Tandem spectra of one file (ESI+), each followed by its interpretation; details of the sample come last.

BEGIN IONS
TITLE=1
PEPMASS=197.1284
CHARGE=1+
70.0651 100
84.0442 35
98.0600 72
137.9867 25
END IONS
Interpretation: Ion formula C10H17N2O2+; adduct and structure open. May be an in-source fragment. Estimated probability 0.93. Eluted at 974 s. CE 50.
Peak formulas, by exact mass: 98.0600 C5H8NO+; 84.0442 C4H6NO+; 70.0651 C4H8N+

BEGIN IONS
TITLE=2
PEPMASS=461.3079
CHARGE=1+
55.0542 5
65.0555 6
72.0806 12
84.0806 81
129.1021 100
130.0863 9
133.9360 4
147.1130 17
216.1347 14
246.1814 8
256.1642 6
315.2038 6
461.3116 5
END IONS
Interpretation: Ion C20H41N6O6+, likely [M+H]+ of C20H40N6O6; structure open. Class: Polypeptides. Estimated probability 0.99. Eluted at 977 s. CE 50.
Peak formulas, by exact mass: 461.3116 C20H41N6O6+ (precursor); 246.1814 C11H24N3O3+; 216.1347 C9H18N3O3+; 147.1130 C6H15N2O2+; 130.0863 C6H12NO2+; 129.1021 C6H13N2O+; 84.0806 C5H10N+; 72.0806 C4H10N+; 55.0542 C4H7+
Ranked candidates for C20H40N6O6 [M+H]+: CC(C)C(NC(=O)C(CCCCN)NC(=O)C(N)CO)C(=O)NC(CCCCN)C(=O)O (in silico): 0.19; something else: 0.81

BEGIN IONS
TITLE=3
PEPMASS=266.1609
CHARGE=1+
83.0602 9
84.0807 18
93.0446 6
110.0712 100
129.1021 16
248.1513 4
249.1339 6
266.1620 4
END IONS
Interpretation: Ion formula C12H20N5O2+; adduct and structure open. Class: Carboxylic acids and derivatives. Estimated probability 0.95. Eluted at 997 s. CE 50.
Peak formulas, by exact mass: 266.1620 C12H20N5O2+ (precursor); 249.1339 C12H17N4O2+; 129.1021 C6H13N2O+; 110.0712 C5H8N3+; 93.0446 C5H5N2+; 84.0807 C5H10N+; 83.0602 C4H7N2+

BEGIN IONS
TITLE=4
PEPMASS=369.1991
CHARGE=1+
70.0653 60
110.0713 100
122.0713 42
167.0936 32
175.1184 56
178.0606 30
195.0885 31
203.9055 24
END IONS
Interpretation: Ion formula C14H25N8O4+; adduct and structure open. Class: Polypeptides. Estimated probability 0.98. Eluted at 998 s. CE 50.
Peak formulas, by exact mass: 178.0606 C8H8N3O2+; 175.1184 C6H15N4O2+; 167.0936 C9H13NO2+•; 122.0713 C6H8N3+; 110.0713 C5H8N3+; 70.0653 C4H8N+

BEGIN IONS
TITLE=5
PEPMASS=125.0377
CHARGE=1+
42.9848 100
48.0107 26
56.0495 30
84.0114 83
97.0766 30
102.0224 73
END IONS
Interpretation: No confident match or formula. Eluted at 1004 s. CE 50.

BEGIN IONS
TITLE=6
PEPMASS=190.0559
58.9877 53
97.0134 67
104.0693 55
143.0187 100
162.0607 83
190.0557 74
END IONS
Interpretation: Not annotated. Eluted at 1005 s. CE 50.

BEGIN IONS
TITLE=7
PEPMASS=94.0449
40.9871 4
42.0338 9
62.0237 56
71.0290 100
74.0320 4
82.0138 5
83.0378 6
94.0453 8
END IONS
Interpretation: No confident match or formula. Eluted at 1008 s. CE 50.

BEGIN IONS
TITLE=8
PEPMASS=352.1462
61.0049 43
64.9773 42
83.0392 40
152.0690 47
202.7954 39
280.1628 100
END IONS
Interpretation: No annotation. Eluted at 1019 s. CE 50.

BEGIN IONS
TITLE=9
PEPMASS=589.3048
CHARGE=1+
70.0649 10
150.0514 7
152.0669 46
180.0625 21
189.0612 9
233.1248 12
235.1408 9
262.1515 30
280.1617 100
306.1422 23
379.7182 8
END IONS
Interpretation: Unknown. Eluted at 1021 s. CE 50.

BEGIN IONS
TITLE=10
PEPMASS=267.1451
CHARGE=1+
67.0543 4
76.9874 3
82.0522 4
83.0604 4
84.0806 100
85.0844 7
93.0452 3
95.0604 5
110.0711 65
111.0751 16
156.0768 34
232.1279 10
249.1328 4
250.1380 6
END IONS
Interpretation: Ion C12H19N4O3+, likely [M+H]+ of C12H18N4O3; structure open. Class: Carboxylic acids and derivatives. Estimated probability 0.95. Eluted at 1023 s. CE 50.
Peak formulas, by exact mass: 156.0768 C6H10N3O2+; 110.0711 C5H8N3+; 95.0604 C5H7N2+; 84.0806 C5H10N+; 83.0604 C4H7N2+; 67.0543 C5H7+
Ranked candidates for C12H18N4O3 [M+H]+: O=C(O)C(Cc1cnc[nH]1)NC(=O)C1CCCCN1 (in silico): 0.19; something else: 0.81

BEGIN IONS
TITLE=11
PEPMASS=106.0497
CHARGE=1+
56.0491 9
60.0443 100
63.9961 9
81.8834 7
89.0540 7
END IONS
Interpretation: Ion C3H8NO3+, likely [M+H]+ of C3H7NO3; structure open. Class: Carboxylic acids and derivatives. Estimated probability 0.90. Eluted at 1024 s. CE 50.
Peak formulas, by exact mass: 60.0443 C2H6NO+
Ranked candidates for C3H7NO3 [M+H]+: SERINE, NC(CO)C(=O)O: 0.43; something else: 0.57

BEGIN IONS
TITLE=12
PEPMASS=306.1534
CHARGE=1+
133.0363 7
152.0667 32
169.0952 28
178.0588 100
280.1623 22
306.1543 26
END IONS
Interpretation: Ion C12H21N5NaO3+, likely [M+Na]+ of C12H21N5O3; structure open. Class: Carboxylic acids and derivatives. Estimated probability 0.98. Eluted at 1024 s. CE 50.
Peak formulas, by exact mass: 306.1543 C12H21N5NaO3+ (precursor); 178.0588 C6H9N3NaO2+; 169.0952 C6H14N2NaO2+
Ranked candidates for C12H21N5O3 [M+Na]+: lysylhistidine, NCCCCC(N)C(=O)NC(Cc1cnc[nH]1)C(=O)O: 0.09; Histidinyl-Lysine, NCCCCC(NC(=O)C(N)Cc1c[nH]cn1)C(=O)O: 0.05; something else: 0.86

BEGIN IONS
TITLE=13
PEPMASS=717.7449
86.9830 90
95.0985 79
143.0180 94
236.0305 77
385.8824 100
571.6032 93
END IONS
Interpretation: Unassigned. Eluted at 1025 s. CE 50.

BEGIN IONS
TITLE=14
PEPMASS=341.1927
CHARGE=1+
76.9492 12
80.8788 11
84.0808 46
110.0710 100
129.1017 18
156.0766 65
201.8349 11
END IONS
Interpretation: Ion C14H25N6O4+, likely [M+H]+ of C14H24N6O4; structure open. Class: Polypeptides. Estimated probability 0.99. Eluted at 1029 s. CE 50.
Peak formulas, by exact mass: 156.0766 C6H10N3O2+; 129.1017 C6H13N2O+; 110.0710 C5H8N3+; 84.0808 C5H10N+

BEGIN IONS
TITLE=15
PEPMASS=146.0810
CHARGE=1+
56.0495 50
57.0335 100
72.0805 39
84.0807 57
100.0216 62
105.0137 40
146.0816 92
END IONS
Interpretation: Ion formula C6H12NO3+; adduct and structure open. Estimated probability 0.99. Eluted at 1038 s. CE 50.
Peak formulas, by exact mass: 146.0816 C6H12NO3+ (precursor); 84.0807 C5H10N+; 72.0805 C4H10N+; 57.0335 C3H5O+; 56.0495 C3H6N+

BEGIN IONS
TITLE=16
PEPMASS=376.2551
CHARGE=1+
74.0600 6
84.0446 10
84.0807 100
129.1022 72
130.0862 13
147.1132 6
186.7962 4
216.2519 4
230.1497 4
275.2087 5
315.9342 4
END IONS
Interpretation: Ion C16H34N5O5+, likely [M+H]+ of C16H33N5O5; structure open. Class: Polypeptides. Estimated probability 0.99. Eluted at 1041 s. CE 50.
Peak formulas, by exact mass: 230.1497 C10H20N3O3+; 147.1132 C6H15N2O2+; 130.0862 C6H12NO2+; 129.1022 C6H13N2O+; 84.0807 C5H10N+; 84.0446 C4H6NO+; 74.0600 C3H8NO+
Ranked candidates for C16H33N5O5 [M+H]+: lysylthreonyllysine, CC(O)C(NC(=O)C(N)CCCCN)C(=O)NC(CCCCN)C(=O)O: 0.21; threonyllysyllysine, CC(O)C(N)C(=O)NC(CCCCN)C(=O)NC(CCCCN)C(=O)O: 0.06; something else: 0.73

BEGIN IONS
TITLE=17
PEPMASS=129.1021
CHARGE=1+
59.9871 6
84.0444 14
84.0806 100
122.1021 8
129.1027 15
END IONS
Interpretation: Ion formula C6H13N2O+; adduct and structure open. Class: Carboxylic acids and derivatives. May be an in-source fragment. Estimated probability 1.00. Eluted at 1063 s. CE 50.
Peak formulas, by exact mass: 129.1027 C6H13N2O+ (precursor); 84.0806 C5H10N+; 84.0444 C4H6NO+

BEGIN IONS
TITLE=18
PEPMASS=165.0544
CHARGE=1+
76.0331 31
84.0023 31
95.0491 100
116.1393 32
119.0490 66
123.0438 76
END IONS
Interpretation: Ion formula C9H9O3+; adduct and structure open. Estimated probability 1.00. Eluted at 1067 s. CE 50.
Peak formulas, by exact mass: 123.0438 C7H7O2+; 119.0490 C8H7O+; 95.0491 C6H7O+

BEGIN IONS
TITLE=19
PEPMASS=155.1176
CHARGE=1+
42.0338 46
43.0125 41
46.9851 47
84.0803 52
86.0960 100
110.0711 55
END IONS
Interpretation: Ion formula C8H15N2O+; adduct and structure open. Estimated probability 0.99. Eluted at 1074 s. CE 50.
Peak formulas, by exact mass: 86.0960 C5H12N+; 84.0803 C5H10N+; 42.0338 C2H4N+

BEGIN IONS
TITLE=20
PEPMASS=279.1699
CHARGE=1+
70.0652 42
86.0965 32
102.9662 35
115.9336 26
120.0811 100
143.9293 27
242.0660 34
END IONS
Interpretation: Ion C15H23N2O3+, likely [M+H]+ of C15H22N2O3; structure open. Class: Carboxylic acids and derivatives. Estimated probability 0.92. Eluted at 1090 s. CE 50.
Peak formulas, by exact mass: 120.0811 C8H10N+; 86.0965 C5H12N+; 70.0652 C4H8N+

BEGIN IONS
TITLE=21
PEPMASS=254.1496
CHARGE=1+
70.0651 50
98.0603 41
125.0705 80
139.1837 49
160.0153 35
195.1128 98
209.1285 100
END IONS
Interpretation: Ion formula probably C12H20N3O3+. Estimated probability 0.70. Eluted at 1112 s. CE 50.
Peak formulas, by exact mass: 209.1285 C11H17N2O2+; 195.1128 C10H15N2O2+; 125.0705 C6H9N2O+; 98.0603 C5H8NO+; 70.0651 C4H8N+

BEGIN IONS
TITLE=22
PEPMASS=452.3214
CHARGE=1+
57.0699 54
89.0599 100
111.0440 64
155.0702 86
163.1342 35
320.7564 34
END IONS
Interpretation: Bis[2-(2-butoxyethoxy)ethyl] hexandioate, CCCCOCCOCCOC(=O)CCCCC(=O)OCCOCCOCCCC or a close isomer (C22H42O8, [M+NH4]+). Estimated probability 0.92. Eluted at 1112 s. CE 50.
Peak formulas, by exact mass: 155.0702 C8H11O3+; 111.0440 C6H7O2+; 89.0599 C4H9O2+; 57.0699 C4H9+
Ranked candidates for C22H42O8 [M+NH4]+: Bis[2-(2-butoxyethoxy)ethyl] hexandioate, CCCCOCCOCCOC(=O)CCCCC(=O)OCCOCCOCCCC: 0.45; something else: 0.55

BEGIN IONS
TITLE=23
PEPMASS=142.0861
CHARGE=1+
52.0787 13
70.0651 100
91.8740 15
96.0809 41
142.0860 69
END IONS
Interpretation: Ion formula C7H12NO2+; adduct and structure open. Estimated probability 1.00. Eluted at 1116 s. CE 50.
Peak formulas, by exact mass: 142.0860 C7H12NO2+ (precursor); 96.0809 C6H10N+; 70.0651 C4H8N+

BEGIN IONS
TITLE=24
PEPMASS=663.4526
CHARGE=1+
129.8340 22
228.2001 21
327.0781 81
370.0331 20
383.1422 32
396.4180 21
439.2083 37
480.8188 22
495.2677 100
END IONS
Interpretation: Unknown. Eluted at 1116 s. CE 50.

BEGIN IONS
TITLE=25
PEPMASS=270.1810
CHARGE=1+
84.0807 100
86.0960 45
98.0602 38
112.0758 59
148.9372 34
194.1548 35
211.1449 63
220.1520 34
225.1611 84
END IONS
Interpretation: Ion formula C13H24N3O3+; adduct and structure open. Class: Carboxylic acids and derivatives. Estimated probability 0.94. Eluted at 1118 s. CE 50.
Peak formulas, by exact mass: 194.1548 C12H20NO+; 112.0758 C6H10NO+; 98.0602 C5H8NO+; 86.0960 C5H12N+; 84.0807 C5H10N+

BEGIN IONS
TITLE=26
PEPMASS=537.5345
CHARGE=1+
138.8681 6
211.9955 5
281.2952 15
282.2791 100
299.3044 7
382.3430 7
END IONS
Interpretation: Ion C34H69N2O2+, likely [M+H]+ of C34H68N2O2; structure open. Class: Fatty Acyls. Estimated probability 0.97. Eluted at 1122 s. CE 50.
Peak formulas, by exact mass: 282.2791 C18H36NO+; 281.2952 C18H37N2+
Ranked candidates for C34H68N2O2 [M+H]+: N-[2-(hexadecanoylamino)ethyl]hexadecanamide, CCCCCCCCCCCCCCCC(=O)NCCNC(=O)CCCCCCCCCCCCCCC: 0.55; 2-hexyl-N-[2-(2-hexyldecanoylamino)ethyl]decanamide, CCCCCCCCC(CCCCCC)C(=O)NCCNC(=O)C(CCCCCC)CCCCCCCC: 0.04; something else: 0.41

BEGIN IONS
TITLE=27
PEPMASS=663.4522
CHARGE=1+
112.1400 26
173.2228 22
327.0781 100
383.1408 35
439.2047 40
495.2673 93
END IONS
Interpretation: Unknown. Eluted at 1127 s. CE 50.

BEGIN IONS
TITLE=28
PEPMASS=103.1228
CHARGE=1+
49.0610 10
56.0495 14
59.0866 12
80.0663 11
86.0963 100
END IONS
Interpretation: Ion C5H15N2+, likely [M+H]+ of C5H14N2; structure open. Class: Organonitrogen compounds. Estimated probability 0.92. Eluted at 1128 s. CE 50.
Peak formulas, by exact mass: 86.0963 C5H12N+; 56.0495 C3H6N+
Ranked candidates for C5H14N2 [M+H]+: Cadaverine, NCCCCCN: 0.34; Dimethylaminopropylamine, CN(C)CCCN: 0.06; N-Isopropylethylenediamine, CC(C)NCCN: 0.05; something else: 0.55

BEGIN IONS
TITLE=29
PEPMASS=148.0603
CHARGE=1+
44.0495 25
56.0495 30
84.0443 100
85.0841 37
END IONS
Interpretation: Ion C5H10NO4+, likely [M+H]+ of C5H9NO4; structure open. Class: Carboxylic acids and derivatives. Estimated probability 0.94. Eluted at 1131 s. CE 50.
Peak formulas, by exact mass: 84.0443 C4H6NO+; 56.0495 C3H6N+; 44.0495 C2H6N+
Ranked candidates for C5H9NO4 [M+H]+: glutamic acid, NC(CCC(=O)O)C(=O)O: 0.47; 2-Oxo-4-hydroxy-5-aminovalerate, NCC(O)CC(=O)C(=O)O: 0.05; 4-Hydroxyglutamate semialdehyde, NC(CC(O)C=O)C(=O)O: 0.04; something else: 0.44

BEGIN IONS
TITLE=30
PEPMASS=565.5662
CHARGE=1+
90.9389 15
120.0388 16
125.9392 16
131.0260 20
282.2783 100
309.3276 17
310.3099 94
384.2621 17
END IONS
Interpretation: Ion C36H73N2O2+, likely [M+H]+ of C36H72N2O2; structure open. Estimated probability 0.96. Eluted at 1139 s. CE 50.
Peak formulas, by exact mass: 310.3099 C20H40NO+; 282.2783 C18H36NO+
Ranked candidates for C36H72N2O2 [M+H]+: N-[2-(hexadecanoylamino)ethyl]octadecanamide, CCCCCCCCCCCCCCCCCC(=O)NCCNC(=O)CCCCCCCCCCCCCCC: 0.30; CCCCCCCCCCCCCCCC(=O)NCCN(CC)C(=O)CCCCCCCCCCCCCCC (in silico): 0.05; something else: 0.65

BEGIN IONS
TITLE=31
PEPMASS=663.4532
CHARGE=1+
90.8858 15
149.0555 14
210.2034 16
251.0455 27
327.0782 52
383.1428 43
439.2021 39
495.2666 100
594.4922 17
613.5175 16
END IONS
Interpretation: Unknown. Eluted at 1144 s. CE 50.

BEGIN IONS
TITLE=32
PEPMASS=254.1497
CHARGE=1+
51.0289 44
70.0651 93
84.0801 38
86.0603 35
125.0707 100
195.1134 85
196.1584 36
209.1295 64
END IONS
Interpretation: Ion formula C12H20N3O3+; adduct and structure open. Class: Carboxylic acids and derivatives. Estimated probability 0.92. Eluted at 1150 s. CE 50.
Peak formulas, by exact mass: 195.1134 C10H15N2O2+; 125.0707 C6H9N2O+; 86.0603 C4H8NO+; 84.0801 C5H10N+; 70.0651 C4H8N+

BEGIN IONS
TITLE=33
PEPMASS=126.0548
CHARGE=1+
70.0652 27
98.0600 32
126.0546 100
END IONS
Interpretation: Ion formula C6H8NO2+; adduct and structure open. Estimated probability 1.00. Eluted at 1152 s. CE 50.
Peak formulas, by exact mass: 126.0546 C6H8NO2+ (precursor); 98.0600 C5H8NO+; 70.0652 C4H8N+

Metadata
Instrument: Thermo Orbitrap Exploris 240
Run type: pooled QC
Sample: material: Bacterial cells
Project: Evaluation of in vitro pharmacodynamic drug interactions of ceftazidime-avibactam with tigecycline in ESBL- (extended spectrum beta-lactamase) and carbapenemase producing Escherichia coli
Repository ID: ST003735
